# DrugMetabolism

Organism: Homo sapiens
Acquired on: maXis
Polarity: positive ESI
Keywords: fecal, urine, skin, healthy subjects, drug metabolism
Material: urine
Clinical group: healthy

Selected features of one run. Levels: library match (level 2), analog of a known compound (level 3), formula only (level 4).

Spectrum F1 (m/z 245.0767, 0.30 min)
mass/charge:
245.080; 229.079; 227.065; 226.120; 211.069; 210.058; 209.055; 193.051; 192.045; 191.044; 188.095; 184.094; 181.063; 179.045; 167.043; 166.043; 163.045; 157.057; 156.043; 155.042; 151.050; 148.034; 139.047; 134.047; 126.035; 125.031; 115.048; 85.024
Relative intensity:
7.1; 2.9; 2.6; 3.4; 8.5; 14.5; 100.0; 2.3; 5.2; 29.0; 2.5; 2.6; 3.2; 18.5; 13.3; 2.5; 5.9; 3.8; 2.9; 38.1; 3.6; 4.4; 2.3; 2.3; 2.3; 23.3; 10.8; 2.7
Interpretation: Formula C9H12N2O6, ion [M+H]+. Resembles Pseudouridine (OCC1OC(c2cnc(O)nc2O)C(O)C1O) but not peak for peak; possibly an isomer. Compound class: Nucleosides, nucleotides, and analogues / Nucleoside and nucleotide analogues.
Peak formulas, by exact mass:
227.065 C9H11N2O5+ (H2O lost)
209.055 C9H9N2O4+ (2 H2O lost)
191.044 C9H7N2O3+ (3 H2O lost)
179.045 C8H7N2O3+ (CH6O3 lost)
167.043 C7H7N2O3+ (C2H6O3 lost)
151.050 C7H7N2O2+ (C2H6O4 lost)

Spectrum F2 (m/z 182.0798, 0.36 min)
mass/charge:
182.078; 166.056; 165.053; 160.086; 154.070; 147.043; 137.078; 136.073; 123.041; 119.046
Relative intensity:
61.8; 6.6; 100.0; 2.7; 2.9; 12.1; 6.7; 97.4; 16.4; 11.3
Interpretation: Putatively Tyrosine (C9H11NO3, [M+H]+): NC(Cc1ccc(O)cc1)C(=O)O.
Peak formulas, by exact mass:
182.078 precursor
165.053 C9H9O3+ (NH3 lost)
147.043 C9H7O2+ (H2O + NH3 lost)

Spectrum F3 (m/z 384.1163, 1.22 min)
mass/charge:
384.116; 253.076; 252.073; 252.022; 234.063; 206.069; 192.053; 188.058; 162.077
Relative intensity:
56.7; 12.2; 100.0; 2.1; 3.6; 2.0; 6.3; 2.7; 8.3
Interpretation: [M+H]+ of S-N6-succinyladenosine (C14H17N5O8); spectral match. O=C(O)CC(Nc1ncnc2c1ncn2C1OC(CO)C(O)C1O)C(=O)O Isomers are not excluded. (Nucleosides, nucleotides, and analogues > Purine nucleosides).
Peak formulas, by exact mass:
384.116 precursor
252.073 C9H10N5O4+
206.069 C13H8N3+
162.077 C7H8N5+

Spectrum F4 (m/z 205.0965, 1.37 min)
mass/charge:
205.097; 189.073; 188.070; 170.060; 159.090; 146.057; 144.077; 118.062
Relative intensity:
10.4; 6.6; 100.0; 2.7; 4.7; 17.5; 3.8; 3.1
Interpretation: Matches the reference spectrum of Tryptophan. Formula C11H12N2O2, ion [M+H]+, structure NC(Cc1c[nH]c2ccccc12)C(=O)O. The isomer O=C(O)CNCc1c[nH]c2ccccc12 fits about as well. Compound class: Indoles and derivatives.
Peak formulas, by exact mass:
205.097 precursor
188.070 C11H10NO2+ (NH3 lost)
170.060 C11H8NO+ (H2O + NH3 lost)
159.090 C10H11N2+ (CH2O2 lost)

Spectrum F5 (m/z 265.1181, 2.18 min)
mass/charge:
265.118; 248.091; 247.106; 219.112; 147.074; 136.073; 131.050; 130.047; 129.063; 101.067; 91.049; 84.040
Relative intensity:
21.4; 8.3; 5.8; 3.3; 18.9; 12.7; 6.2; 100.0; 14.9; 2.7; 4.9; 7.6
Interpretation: Level 2: Phenylacetylglutamine | C13H16N2O4 | [M+H]+ | O=C(N)CCC(NC(=O)Cc1ccccc1)C(=O)O.
Peak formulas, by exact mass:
265.118 precursor
248.091 C13H14NO4+ (NH3 lost)
247.106 C13H15N2O3+ (H2O lost)
147.074 C5H11N2O3+
91.049 C2H7N2O2+

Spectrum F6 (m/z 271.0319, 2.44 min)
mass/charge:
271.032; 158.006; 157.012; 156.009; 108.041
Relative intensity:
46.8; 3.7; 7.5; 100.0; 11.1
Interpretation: C9H10N4O2S2, seen as [M+H]+. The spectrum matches sulfamethizole, c1cc(S(=O)(=O)Nc2nnc(C)s2)ccc1N (MSI level 2). Class: Benzene and substituted derivatives.

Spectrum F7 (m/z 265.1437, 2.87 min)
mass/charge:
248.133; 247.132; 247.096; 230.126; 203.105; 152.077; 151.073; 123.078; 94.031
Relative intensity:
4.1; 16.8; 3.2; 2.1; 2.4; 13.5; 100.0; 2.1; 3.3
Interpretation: C15H21O4+; most likely C15H20O4 as [M+H]+. No structure assigned. (p = 0.91).
Peak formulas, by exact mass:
247.132 C15H19O3+ (H2O lost)
151.073 C9H11O2+
Ranked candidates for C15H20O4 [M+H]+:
Gamma-CEHC, Cc1c(O)cc2c(c1C)OC(C)(CCC(=O)O)CC2, p=30%
Cc1cc2c(c(C)c1O)CC(CC(=O)O)C(C)(C)O2, p=12%
Cc1cc(O)c(C)c2c1OC(C)(CCC(=O)O)CC2, p=6%
Cc1c(O)cc(C=CC(C)CCC(=O)O)c(O)c1C, p=3%
something else, p=49%

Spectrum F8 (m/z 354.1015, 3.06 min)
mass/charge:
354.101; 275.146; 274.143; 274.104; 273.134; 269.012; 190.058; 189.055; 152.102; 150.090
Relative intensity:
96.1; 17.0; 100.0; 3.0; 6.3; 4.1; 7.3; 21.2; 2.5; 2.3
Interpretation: C16H20NO6S+; most likely C16H19NO6S as [M+H]+. No structure assigned. (p = 0.95).
Peak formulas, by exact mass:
354.101 precursor
274.143 C16H20NO3+ (SO3 lost)
269.012 C11H9O6S+ (C5H11N lost)
189.055 C11H9O3+
Ranked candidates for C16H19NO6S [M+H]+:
O=C(C=CC=Cc1ccc(OS(=O)(=O)O)c(O)c1)N1CCCCC1 (in silico), p=8%
O=C(C=CC=Cc1ccc(O)c(OS(=O)(=O)O)c1)N1CCCCC1 (in silico), p=7%
something else, p=85%

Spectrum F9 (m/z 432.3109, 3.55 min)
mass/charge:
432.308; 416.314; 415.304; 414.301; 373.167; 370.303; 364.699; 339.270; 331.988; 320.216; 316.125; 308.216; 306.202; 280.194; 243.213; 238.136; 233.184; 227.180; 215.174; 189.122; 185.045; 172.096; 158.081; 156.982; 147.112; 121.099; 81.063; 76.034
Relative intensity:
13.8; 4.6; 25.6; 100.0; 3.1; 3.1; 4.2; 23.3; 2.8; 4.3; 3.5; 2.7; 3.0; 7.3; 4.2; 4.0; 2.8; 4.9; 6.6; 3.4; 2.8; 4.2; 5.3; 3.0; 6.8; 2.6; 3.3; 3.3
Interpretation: Composition C26H42NO4+; not identified further. (p = 0.99).
Peak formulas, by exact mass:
432.308 precursor
414.301 C26H40NO3+ (H2O lost)
339.270 C24H35O+ (C2H7NO3 lost)
227.180 C17H23+
172.096 C8H14NO3+
158.081 C7H12NO3+

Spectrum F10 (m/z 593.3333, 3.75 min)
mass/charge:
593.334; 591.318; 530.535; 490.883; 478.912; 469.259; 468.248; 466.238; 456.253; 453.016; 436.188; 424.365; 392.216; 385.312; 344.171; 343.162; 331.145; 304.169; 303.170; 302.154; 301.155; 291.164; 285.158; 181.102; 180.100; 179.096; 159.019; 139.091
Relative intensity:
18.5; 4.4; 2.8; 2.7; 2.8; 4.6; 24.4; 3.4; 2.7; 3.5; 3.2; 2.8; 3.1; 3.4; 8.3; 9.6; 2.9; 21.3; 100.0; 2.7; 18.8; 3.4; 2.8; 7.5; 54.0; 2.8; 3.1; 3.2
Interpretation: C33H45N4O6+; most likely C33H44N4O6 as [M+H]+. No structure assigned. (p = 0.96).
Peak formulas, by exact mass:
593.334 precursor
469.259 C28H37O6+
304.169 C21H22NO+
303.170 C17H23N2O3+
180.100 C10H14NO2+
Ranked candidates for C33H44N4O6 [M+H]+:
Urobilinogen, CCC1=C(C)C(Cc2[nH]c(Cc3[nH]c(CC4NC(=O)C(C)=C4CC)c(C)c3CCC(=O)O)c(CCC(=O)O)c2C)NC1=O, p=47%
CCC1=C(C)C(Cc2[nH]c(Cc3[nH]c(CC4NC(=O)C(CC)=C4C)c(C)c3CCC(=O)O)c(CCC(=O)O)c2C)NC1=O, p=14%
something else, p=39%

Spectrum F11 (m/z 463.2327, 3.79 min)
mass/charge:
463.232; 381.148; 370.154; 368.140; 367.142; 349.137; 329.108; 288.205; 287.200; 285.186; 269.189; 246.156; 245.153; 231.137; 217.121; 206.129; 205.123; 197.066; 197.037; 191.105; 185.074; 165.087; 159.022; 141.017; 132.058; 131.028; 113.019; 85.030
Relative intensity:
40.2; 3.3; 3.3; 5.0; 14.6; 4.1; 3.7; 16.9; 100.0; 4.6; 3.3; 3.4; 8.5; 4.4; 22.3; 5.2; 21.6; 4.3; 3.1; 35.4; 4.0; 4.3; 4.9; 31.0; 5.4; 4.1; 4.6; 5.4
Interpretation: Composition C25H35O8+; not identified further. (p = 0.97).
Peak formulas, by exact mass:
463.232 precursor
287.200 C19H27O2+
285.186 C19H25O2+
245.153 C16H21O2+
231.137 C15H19O2+
217.121 C14H17O2+
205.123 C13H17O2+
197.066 C6H13O7+
191.105 C12H15O2+
141.017 C6H5O4+

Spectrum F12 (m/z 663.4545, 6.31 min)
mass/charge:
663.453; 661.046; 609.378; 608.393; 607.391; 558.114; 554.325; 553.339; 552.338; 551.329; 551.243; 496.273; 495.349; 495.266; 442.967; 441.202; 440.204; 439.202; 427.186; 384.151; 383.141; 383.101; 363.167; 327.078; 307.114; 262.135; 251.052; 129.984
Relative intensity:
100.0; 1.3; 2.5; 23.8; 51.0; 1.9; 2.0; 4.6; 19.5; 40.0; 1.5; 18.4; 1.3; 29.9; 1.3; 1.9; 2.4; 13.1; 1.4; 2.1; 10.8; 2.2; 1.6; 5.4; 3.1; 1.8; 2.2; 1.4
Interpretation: [M+H]+ of Tris(2,4-di-tert-butylphenyl)phosphate (C42H63O4P); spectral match. CC(C)(C)c1ccc(OP(=O)(Oc2ccc(C(C)(C)C)cc2C(C)(C)C)Oc2ccc(C(C)(C)C)cc2C(C)(C)C)c(C(C)(C)C)c1. (Organic acids and derivatives / Organic phosphoric acids and derivatives).
Peak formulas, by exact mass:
663.453 precursor
607.391 C38H56O4P+ (C4H8 lost)
551.329 C34H48O4P+
495.266 C30H40O4P+
439.202 C26H32O4P+
383.141 C22H24O4P+
